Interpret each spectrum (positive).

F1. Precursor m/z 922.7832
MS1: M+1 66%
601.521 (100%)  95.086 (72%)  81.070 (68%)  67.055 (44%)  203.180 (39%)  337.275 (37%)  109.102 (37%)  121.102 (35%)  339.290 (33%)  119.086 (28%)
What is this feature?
Lipid: TG 56:7 (C59H100O6, [M+NH4]+). Only the total of carbons and double bonds is known. tR 20.2 min. Energy setting: 27.5.
Assigned peaks: 601.521: C39H69O4+; 339.290: C21H39O3+; 337.275: C21H37O3+; 203.180: C15H23+; 121.102: C9H13+; 119.086: C9H11+; 109.102: C8H13+; 95.086: C7H11+; 81.070: C6H9+; 67.055: C5H7+

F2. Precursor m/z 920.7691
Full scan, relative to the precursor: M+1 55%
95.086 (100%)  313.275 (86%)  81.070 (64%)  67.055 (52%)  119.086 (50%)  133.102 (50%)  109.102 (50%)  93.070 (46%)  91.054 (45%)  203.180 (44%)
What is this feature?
triacylglycerol; TG 56:8; C59H98O6; [M+NH4]+. tR 20.2 min. Energy setting: 27.5.
Assigned peaks: 313.275: C19H37O3+; 203.180: C15H23+; 133.102: C10H13+; 119.086: C9H11+; 109.102: C8H13+; 95.086: C7H11+; 93.070: C7H9+; 91.054: C7H7+; 81.070: C6H9+; 67.055: C5H7+

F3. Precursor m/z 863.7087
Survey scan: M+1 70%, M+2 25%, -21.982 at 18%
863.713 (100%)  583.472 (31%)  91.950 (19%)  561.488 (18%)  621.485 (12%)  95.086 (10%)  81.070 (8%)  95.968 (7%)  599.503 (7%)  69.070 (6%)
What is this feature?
Likely formula C54H96O6 ([M+Na]+, ion C54H96NaO6+). Class: Glycerolipids. Estimated probability 0.98. tR 20.2 min. Energy setting: 27.5.
Assigned peaks: 863.713: precursor; 621.485: C39H66NaO4+; 95.086: C7H11+; 81.070: C6H9+; 69.070: C5H9+

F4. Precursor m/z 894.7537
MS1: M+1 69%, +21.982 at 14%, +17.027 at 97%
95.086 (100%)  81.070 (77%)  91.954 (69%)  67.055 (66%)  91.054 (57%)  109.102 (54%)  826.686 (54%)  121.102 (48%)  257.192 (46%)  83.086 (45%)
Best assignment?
The ion is C57H100NO6+. Class: Glycerolipids. Estimated probability 0.92. tR 20.2 min. Energy setting: 27.5.
Assigned peaks: 257.192: C18H25O+; 121.102: C9H13+; 109.102: C8H13+; 95.086: C7H11+; 91.054: C7H7+; 83.086: C6H11+; 81.070: C6H9+; 67.055: C5H7+

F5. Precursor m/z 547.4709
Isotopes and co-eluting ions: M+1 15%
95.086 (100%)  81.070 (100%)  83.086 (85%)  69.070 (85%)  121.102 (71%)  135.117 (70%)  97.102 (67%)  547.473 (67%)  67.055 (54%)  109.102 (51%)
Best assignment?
Likely formula C35H64O5 ([M+H-H2O]+, ion C35H63O4+). Class: Glycerolipids. Estimated probability 0.95. tR 20.2 min. Energy setting: 27.5.
Assigned peaks: 547.473: precursor; 135.117: C10H15+; 121.102: C9H13+; 109.102: C8H13+; 97.102: C7H13+; 95.086: C7H11+; 83.086: C6H11+; 81.070: C6H9+; 69.070: C5H9+; 67.055: C5H7+

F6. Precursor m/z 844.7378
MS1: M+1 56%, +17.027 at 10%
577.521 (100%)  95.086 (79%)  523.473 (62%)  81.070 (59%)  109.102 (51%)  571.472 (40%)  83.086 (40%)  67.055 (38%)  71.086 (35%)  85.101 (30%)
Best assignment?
Lipid: TG 50:4 (C53H94O6, [M+NH4]+). Sum composition; the individual chains are not resolved. tR 20.2 min. Energy setting: 27.5.
Assigned peaks: 577.521: C37H69O4+; 571.472: C37H63O4+; 523.473: C33H63O4+; 109.102: C8H13+; 95.086: C7H11+; 85.101: C6H13+; 83.086: C6H11+; 81.070: C6H9+; 71.086: C5H11+; 67.055: C5H7+

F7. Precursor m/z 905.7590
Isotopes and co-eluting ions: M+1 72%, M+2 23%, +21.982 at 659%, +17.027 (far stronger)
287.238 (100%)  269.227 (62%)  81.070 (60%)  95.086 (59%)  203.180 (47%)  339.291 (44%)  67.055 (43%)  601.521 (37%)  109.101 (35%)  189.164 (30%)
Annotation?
Likely formula C59H100O6 ([M+H]+, ion C59H101O6+). Estimated probability 0.92. tR 20.2 min. Energy setting: 27.5.
Assigned peaks: 601.521: C39H69O4+; 339.291: C21H39O3+; 287.238: C20H31O+; 269.227: C20H29+; 203.180: C15H23+; 189.164: C14H21+; 109.101: C8H13+; 95.086: C7H11+; 81.070: C6H9+; 67.055: C5H7+

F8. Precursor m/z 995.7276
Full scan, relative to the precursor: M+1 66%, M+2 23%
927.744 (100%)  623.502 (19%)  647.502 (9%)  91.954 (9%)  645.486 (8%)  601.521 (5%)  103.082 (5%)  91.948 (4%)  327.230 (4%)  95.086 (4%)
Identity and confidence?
No annotation. tR 20.2 min. Energy setting: 27.5.

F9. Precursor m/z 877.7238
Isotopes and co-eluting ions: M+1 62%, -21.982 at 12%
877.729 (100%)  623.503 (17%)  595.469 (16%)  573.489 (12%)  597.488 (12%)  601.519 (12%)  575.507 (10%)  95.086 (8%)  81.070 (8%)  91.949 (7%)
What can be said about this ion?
Likely formula C55H98O6 ([M+Na]+, ion C55H98NaO6+). Class: Glycerolipids. Estimated probability 0.94. tR 20.3 min. Energy setting: 27.5.
Assigned peaks: 877.729: precursor; 95.086: C7H11+; 81.070: C6H9+

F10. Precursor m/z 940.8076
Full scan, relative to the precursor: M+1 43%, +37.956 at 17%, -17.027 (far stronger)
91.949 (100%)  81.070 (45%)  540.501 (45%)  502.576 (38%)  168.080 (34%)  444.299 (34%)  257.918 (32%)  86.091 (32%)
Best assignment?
No annotation. tR 20.4 min. Energy setting: 27.5.

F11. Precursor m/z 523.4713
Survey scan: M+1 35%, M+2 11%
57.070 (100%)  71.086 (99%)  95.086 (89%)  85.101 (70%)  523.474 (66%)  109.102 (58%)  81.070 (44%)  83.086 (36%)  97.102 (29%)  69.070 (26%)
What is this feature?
Likely formula C33H64O5 ([M+H-H2O]+, ion C33H63O4+). Class: Glycerolipids. Estimated probability 0.94. tR 20.4 min. Energy setting: 27.5.
Assigned peaks: 523.474: precursor; 109.102: C8H13+; 97.102: C7H13+; 95.086: C7H11+; 85.101: C6H13+; 83.086: C6H11+; 81.070: C6H9+; 71.086: C5H11+; 69.070: C5H9+; 57.070: C4H9+

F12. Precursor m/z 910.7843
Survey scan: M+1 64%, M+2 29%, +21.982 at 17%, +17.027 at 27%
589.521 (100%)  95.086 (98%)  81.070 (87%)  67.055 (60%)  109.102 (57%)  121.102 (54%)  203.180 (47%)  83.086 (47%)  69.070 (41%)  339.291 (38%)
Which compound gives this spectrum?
Likely formula C58H100O6 ([M+NH4]+, ion C58H104NO6+). Class: Glycerolipids. Estimated probability 0.92. tR 20.4 min. Energy setting: 27.5.
Assigned peaks: 589.521: C38H69O4+; 339.291: C21H39O3+; 203.180: C15H23+; 121.102: C9H13+; 109.102: C8H13+; 95.086: C7H11+; 83.086: C6H11+; 81.070: C6H9+; 69.070: C5H9+; 67.055: C5H7+

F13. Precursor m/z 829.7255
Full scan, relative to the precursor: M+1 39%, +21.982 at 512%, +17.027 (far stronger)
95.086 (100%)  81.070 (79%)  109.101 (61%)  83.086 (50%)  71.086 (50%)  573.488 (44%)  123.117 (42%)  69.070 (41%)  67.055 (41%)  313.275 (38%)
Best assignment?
Ion formula probably C53H97O6+. tR 20.4 min. Energy setting: 27.5.
Assigned peaks: 573.488: C37H65O4+; 313.275: C19H37O3+; 123.117: C9H15+; 109.101: C8H13+; 95.086: C7H11+; 83.086: C6H11+; 81.070: C6H9+; 71.086: C5H11+; 69.070: C5H9+; 67.055: C5H7+

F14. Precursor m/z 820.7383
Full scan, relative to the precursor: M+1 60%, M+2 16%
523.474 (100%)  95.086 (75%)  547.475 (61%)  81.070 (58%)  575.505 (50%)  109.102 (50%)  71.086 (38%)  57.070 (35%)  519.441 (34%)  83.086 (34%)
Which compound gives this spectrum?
Lipid: TG 48:2 (C51H94O6, [M+NH4]+). tR 20.4 min. Energy setting: 27.5.
Assigned peaks: 575.505: C37H67O4+; 547.475: C35H63O4+; 523.474: C33H63O4+; 519.441: C33H59O4+; 109.102: C8H13+; 95.086: C7H11+; 83.086: C6H11+; 81.070: C6H9+; 71.086: C5H11+; 57.070: C4H9+

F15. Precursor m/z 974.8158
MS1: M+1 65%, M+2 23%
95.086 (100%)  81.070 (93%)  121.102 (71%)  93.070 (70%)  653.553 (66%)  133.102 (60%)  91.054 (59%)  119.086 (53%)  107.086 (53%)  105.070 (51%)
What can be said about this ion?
Ion formula probably C63H108NO6+. tR 20.4 min. Energy setting: 27.5.
Assigned peaks: 653.553: C43H73O4+; 133.102: C10H13+; 121.102: C9H13+; 119.086: C9H11+; 107.086: C8H11+; 105.070: C8H9+; 95.086: C7H11+; 93.070: C7H9+; 91.054: C7H7+; 81.070: C6H9+

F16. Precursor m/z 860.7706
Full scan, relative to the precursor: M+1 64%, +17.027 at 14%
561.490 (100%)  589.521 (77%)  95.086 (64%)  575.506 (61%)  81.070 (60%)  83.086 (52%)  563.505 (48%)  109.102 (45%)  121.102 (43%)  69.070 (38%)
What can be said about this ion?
Lipid: TG 51:3 (C54H98O6, [M+NH4]+). Only the total of carbons and double bonds is known. tR 20.4 min. Energy setting: 27.5.
Assigned peaks: 589.521: C38H69O4+; 575.506: C37H67O4+; 563.505: C36H67O4+; 561.490: C36H65O4+; 121.102: C9H13+; 109.102: C8H13+; 95.086: C7H11+; 83.086: C6H11+; 81.070: C6H9+; 69.070: C5H9+

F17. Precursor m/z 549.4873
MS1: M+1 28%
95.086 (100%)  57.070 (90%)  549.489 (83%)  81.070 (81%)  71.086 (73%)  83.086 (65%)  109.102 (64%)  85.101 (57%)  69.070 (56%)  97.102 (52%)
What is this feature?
The ion is C35H65O4+. Class: Glycerolipids. Estimated probability 1.00. tR 20.4 min. Energy setting: 27.5.
Assigned peaks: 549.489: precursor; 109.102: C8H13+; 97.102: C7H13+; 95.086: C7H11+; 85.101: C6H13+; 83.086: C6H11+; 81.070: C6H9+; 71.086: C5H11+; 69.070: C5H9+; 57.070: C4H9+

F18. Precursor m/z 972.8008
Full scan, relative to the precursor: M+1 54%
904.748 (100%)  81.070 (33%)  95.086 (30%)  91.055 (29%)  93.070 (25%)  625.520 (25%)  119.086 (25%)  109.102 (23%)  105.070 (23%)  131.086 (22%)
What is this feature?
The ion is C63H106NO6+. Class: Glycerolipids. Estimated probability 1.00. tR 20.4 min. Energy setting: 27.5.
Assigned peaks: 904.748: C58H98NO6+ (loss of C5H8); 625.520: C41H69O4+; 131.086: C10H11+; 119.086: C9H11+; 109.102: C8H13+; 105.070: C8H9+; 95.086: C7H11+; 93.070: C7H9+; 91.055: C7H7+; 81.070: C6H9+

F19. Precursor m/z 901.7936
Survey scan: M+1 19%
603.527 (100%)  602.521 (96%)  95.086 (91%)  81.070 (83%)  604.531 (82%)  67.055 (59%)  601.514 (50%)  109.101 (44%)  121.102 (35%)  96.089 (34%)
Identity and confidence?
The ion is C56H105N2O6+. Another ion of the same compound would help confirm this. Estimated probability 0.98. tR 20.5 min. Energy setting: 27.5.
Assigned peaks: 604.531: C38H70NO4+; 602.521: C38H68NO4+; 601.514: C34H69N2O6+; 121.102: C9H13+; 109.101: C8H13+; 95.086: C7H11+; 81.070: C6H9+; 67.055: C5H7+

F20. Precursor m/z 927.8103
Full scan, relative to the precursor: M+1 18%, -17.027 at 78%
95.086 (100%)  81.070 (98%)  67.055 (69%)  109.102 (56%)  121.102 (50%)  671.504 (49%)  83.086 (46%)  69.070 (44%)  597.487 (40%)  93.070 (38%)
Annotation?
The ion is C58H107N2O6+. Another ion of the same compound would help confirm this. Estimated probability 0.91. tR 20.5 min. Energy setting: 27.5.
Assigned peaks: 121.102: C9H13+; 109.102: C8H13+; 95.086: C7H11+; 93.070: C7H9+; 83.086: C6H11+; 81.070: C6H9+; 69.070: C5H9+; 67.055: C5H7+

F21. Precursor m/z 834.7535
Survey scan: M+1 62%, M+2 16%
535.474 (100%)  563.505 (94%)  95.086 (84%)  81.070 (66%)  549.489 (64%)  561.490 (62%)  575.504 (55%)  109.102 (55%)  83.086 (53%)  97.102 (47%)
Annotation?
Level 3: TG 49:2 | C52H96O6 | [M+NH4]+. tR 20.5 min. Energy setting: 27.5.
Assigned peaks: 575.504: C37H67O4+; 563.505: C36H67O4+; 561.490: C36H65O4+; 549.489: C35H65O4+; 535.474: C34H63O4+; 109.102: C8H13+; 97.102: C7H13+; 95.086: C7H11+; 83.086: C6H11+; 81.070: C6H9+

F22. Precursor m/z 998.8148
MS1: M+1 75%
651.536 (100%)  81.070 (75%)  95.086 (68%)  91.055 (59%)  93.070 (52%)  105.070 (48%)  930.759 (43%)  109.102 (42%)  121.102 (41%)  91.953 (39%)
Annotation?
The ion is C65H108NO6+. Class: Glycerolipids. Estimated probability 0.99. tR 20.5 min. Energy setting: 27.5.
Assigned peaks: 930.759: C60H100NO6+ (loss of C5H8); 651.536: C43H71O4+; 121.102: C9H13+; 109.102: C8H13+; 105.070: C8H9+; 95.086: C7H11+; 93.070: C7H9+; 91.055: C7H7+; 81.070: C6H9+

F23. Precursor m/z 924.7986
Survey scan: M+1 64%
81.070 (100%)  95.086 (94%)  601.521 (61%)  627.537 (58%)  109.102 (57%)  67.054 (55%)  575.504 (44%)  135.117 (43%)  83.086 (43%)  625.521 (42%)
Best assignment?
triacylglycerol; TG 56:6; C59H102O6; [M+NH4]+. Only the total of carbons and double bonds is known. tR 20.5 min. Energy setting: 27.5.
Assigned peaks: 627.537: C41H71O4+; 625.521: C41H69O4+; 601.521: C39H69O4+; 575.504: C37H67O4+; 135.117: C10H15+; 109.102: C8H13+; 95.086: C7H11+; 83.086: C6H11+; 81.070: C6H9+; 67.054: C5H7+

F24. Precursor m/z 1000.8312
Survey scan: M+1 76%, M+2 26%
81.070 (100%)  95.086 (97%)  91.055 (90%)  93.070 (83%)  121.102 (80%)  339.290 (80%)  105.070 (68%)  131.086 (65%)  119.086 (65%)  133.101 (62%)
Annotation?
Ion formula probably C65H110NO6+. tR 20.5 min. Energy setting: 27.5.
Assigned peaks: 339.290: C21H39O3+; 133.101: C10H13+; 131.086: C10H11+; 121.102: C9H13+; 119.086: C9H11+; 105.070: C8H9+; 95.086: C7H11+; 93.070: C7H9+; 91.055: C7H7+; 81.070: C6H9+

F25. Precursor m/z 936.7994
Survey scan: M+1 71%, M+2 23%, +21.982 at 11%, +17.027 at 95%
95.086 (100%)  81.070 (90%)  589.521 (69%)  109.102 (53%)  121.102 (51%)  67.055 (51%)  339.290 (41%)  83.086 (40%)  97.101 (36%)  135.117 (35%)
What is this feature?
triacylglycerol; TG 57:7; C60H102O6; [M+NH4]+. tR 20.5 min. Energy setting: 27.5.
Assigned peaks: 589.521: C38H69O4+; 339.290: C21H39O3+; 135.117: C10H15+; 121.102: C9H13+; 109.102: C8H13+; 97.101: C7H13+; 95.086: C7H11+; 83.086: C6H11+; 81.070: C6H9+; 67.055: C5H7+

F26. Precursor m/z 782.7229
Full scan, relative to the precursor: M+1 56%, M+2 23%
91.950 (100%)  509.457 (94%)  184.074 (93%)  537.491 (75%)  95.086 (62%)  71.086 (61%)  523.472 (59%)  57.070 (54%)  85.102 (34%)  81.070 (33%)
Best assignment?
triacylglycerol; TG 45:0; C48H92O6; [M+NH4]+. tR 20.5 min. Energy setting: 27.5.
Assigned peaks: 537.491: C34H65O4+; 523.472: C33H63O4+; 509.457: C32H61O4+; 95.086: C7H11+; 85.102: C6H13+; 81.070: C6H9+; 71.086: C5H11+; 57.070: C4H9+

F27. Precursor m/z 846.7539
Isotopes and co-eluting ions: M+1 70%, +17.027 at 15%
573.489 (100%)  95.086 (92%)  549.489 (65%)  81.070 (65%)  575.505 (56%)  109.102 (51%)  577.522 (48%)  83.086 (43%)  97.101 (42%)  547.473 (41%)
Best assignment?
[M+NH4]+ of TG 50:3, C53H96O6 (rule-based lipid annotation). Sum composition; the individual chains are not resolved. tR 20.6 min. Energy setting: 27.5.
Assigned peaks: 577.522: C37H69O4+; 575.505: C37H67O4+; 573.489: C37H65O4+; 549.489: C35H65O4+; 547.473: C35H63O4+; 109.102: C8H13+; 97.101: C7H13+; 95.086: C7H11+; 83.086: C6H11+; 81.070: C6H9+

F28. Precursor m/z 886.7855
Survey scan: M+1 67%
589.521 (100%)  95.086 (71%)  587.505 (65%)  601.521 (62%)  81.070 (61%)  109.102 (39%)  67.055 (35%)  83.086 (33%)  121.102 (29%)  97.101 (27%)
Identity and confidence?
Level 3: TG 53:4 | C56H100O6 | [M+NH4]+. tR 20.6 min. Energy setting: 27.5.
Assigned peaks: 601.521: C39H69O4+; 589.521: C38H69O4+; 587.505: C38H67O4+; 121.102: C9H13+; 109.102: C8H13+; 97.101: C7H13+; 95.086: C7H11+; 83.086: C6H11+; 81.070: C6H9+; 67.055: C5H7+

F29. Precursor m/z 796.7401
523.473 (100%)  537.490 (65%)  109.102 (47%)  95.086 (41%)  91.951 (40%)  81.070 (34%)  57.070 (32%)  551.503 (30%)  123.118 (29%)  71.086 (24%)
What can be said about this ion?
[M+NH4]+ of TG 46:0, C49H94O6 (rule-based lipid annotation). tR 20.6 min. Energy setting: 27.5.
Assigned peaks: 551.503: C35H67O4+; 537.490: C34H65O4+; 523.473: C33H63O4+; 123.118: C9H15+; 109.102: C8H13+; 95.086: C7H11+; 81.070: C6H9+; 71.086: C5H11+; 57.070: C4H9+

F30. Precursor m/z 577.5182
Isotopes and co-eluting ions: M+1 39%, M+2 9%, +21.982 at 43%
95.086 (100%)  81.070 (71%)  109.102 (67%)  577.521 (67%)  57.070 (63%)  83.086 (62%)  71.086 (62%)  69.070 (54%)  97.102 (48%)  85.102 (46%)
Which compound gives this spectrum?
The ion is C37H69O4+. Class: Glycerolipids. Estimated probability 1.00. tR 20.6 min. Energy setting: 27.5.
Assigned peaks: 577.521: precursor; 109.102: C8H13+; 97.102: C7H13+; 95.086: C7H11+; 85.102: C6H13+; 83.086: C6H11+; 81.070: C6H9+; 71.086: C5H11+; 69.070: C5H9+; 57.070: C4H9+

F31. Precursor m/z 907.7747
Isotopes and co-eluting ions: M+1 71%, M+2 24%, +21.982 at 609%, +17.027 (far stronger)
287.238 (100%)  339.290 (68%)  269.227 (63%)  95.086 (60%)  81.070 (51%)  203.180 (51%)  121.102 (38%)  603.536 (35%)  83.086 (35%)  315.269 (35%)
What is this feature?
Likely formula C59H102O6 ([M+H]+, ion C59H103O6+). Class: Glycerolipids. Estimated probability 0.92. tR 20.6 min. Energy setting: 27.5.
Assigned peaks: 603.536: C39H71O4+; 339.290: C21H39O3+; 315.269: C22H35O+; 287.238: C20H31O+; 269.227: C20H29+; 203.180: C15H23+; 121.102: C9H13+; 95.086: C7H11+; 83.086: C6H11+; 81.070: C6H9+

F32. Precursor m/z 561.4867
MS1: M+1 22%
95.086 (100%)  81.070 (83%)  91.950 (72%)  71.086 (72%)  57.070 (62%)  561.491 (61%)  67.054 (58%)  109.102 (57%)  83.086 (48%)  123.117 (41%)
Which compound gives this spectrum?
The ion is C36H65O4+. Estimated probability 1.00. tR 20.6 min. Energy setting: 27.5.
Chance of each structure for C36H66O5 [M+H-H2O]+: CCCCCCC(O)CC=CCCCCCCCC(=O)OC(=O)CCCCCCCC=CCC(O)CCCCCC: 0.04; CCCCCC=CCC(CCCCCCCCC(=O)O)OC(CC=CCCCCC)CCCCCCCCC(=O)O: 0.04; CCCCCCC(CC=CCCCCCCCC(=O)O)OC(CC=CCCCCCCCC(=O)O)CCCCCC: 0.04; CCCCCCC(O)CC=CCCCCCCCC(=O)OC(CC=CCCCCCCCC(=O)O)CCCCCC: 0.03; other: 0.85
Assigned peaks: 561.491: precursor; 123.117: C9H15+; 109.102: C8H13+; 95.086: C7H11+; 83.086: C6H11+; 81.070: C6H9+; 71.086: C5H11+; 67.054: C5H7+; 57.070: C4H9+

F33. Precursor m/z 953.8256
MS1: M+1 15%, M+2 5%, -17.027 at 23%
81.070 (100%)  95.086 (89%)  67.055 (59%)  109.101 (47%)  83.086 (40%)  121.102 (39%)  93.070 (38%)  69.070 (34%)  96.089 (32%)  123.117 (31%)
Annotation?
The ion is C60H109N2O6+. Another ion of the same compound would help confirm this. Estimated probability 0.97. tR 20.7 min. Energy setting: 27.5.
Assigned peaks: 123.117: C9H15+; 121.102: C9H13+; 109.101: C8H13+; 95.086: C7H11+; 93.070: C7H9+; 83.086: C6H11+; 81.070: C6H9+; 69.070: C5H9+; 67.055: C5H7+

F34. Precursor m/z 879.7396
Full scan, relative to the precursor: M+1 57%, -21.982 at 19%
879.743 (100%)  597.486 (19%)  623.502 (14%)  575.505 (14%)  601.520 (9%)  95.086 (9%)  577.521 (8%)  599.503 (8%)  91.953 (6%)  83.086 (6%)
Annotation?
Likely formula C55H100O6 ([M+Na]+, ion C55H100NaO6+). Estimated probability 0.96. tR 20.7 min. Energy setting: 27.5.
Assigned peaks: 879.743: precursor; 623.502: C39H68NaO4+; 95.086: C7H11+; 83.086: C6H11+

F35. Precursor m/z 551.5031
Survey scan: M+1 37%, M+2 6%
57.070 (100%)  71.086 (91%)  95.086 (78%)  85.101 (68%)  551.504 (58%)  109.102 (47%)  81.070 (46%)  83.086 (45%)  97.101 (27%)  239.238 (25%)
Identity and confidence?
The ion is C35H67O4+. Class: Glycerolipids. Estimated probability 1.00. tR 20.8 min. Energy setting: 27.5.
Assigned peaks: 551.504: precursor; 239.238: C16H31O+; 109.102: C8H13+; 97.101: C7H13+; 95.086: C7H11+; 85.101: C6H13+; 83.086: C6H11+; 81.070: C6H9+; 71.086: C5H11+; 57.070: C4H9+

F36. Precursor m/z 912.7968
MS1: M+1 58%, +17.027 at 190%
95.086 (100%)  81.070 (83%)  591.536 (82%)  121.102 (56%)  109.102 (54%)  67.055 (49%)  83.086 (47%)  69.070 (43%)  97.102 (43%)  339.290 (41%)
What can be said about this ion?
The ion is C58H106NO6+. Estimated probability 0.99. tR 20.8 min. Energy setting: 27.5.
Assigned peaks: 591.536: C38H71O4+; 339.290: C21H39O3+; 121.102: C9H13+; 109.102: C8H13+; 97.102: C7H13+; 95.086: C7H11+; 83.086: C6H11+; 81.070: C6H9+; 69.070: C5H9+; 67.055: C5H7+

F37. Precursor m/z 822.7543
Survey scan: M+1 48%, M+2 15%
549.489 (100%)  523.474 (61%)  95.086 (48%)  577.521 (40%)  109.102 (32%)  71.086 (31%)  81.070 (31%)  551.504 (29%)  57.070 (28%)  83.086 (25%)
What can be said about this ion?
Level 3: TG 48:1 | C51H96O6 | [M+NH4]+. tR 20.8 min. Energy setting: 27.5.
Assigned peaks: 577.521: C37H69O4+; 551.504: C35H67O4+; 549.489: C35H65O4+; 523.474: C33H63O4+; 109.102: C8H13+; 95.086: C7H11+; 83.086: C6H11+; 81.070: C6H9+; 71.086: C5H11+; 57.070: C4H9+

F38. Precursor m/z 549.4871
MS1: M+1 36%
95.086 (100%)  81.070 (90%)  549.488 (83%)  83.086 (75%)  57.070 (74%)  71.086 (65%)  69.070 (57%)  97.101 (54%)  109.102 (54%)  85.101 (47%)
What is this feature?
The ion is C35H65O4+. Class: Glycerolipids. Estimated probability 1.00. tR 20.8 min. Energy setting: 27.5.
Assigned peaks: 549.488: precursor; 109.102: C8H13+; 97.101: C7H13+; 95.086: C7H11+; 85.101: C6H13+; 83.086: C6H11+; 81.070: C6H9+; 71.086: C5H11+; 69.070: C5H9+; 57.070: C4H9+

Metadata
Species: Mus musculus
MS platform: Thermo Q Exactive Orbitrap
Material: blood plasma
Medium: high-fat diet
Treatment: vehicle
Sample metadata: sample source: Plasma; diet: HFD; chromatography: Reversed phase; Thermo Acclaim C30 (150 x 2.1mm,3um)
Dataset: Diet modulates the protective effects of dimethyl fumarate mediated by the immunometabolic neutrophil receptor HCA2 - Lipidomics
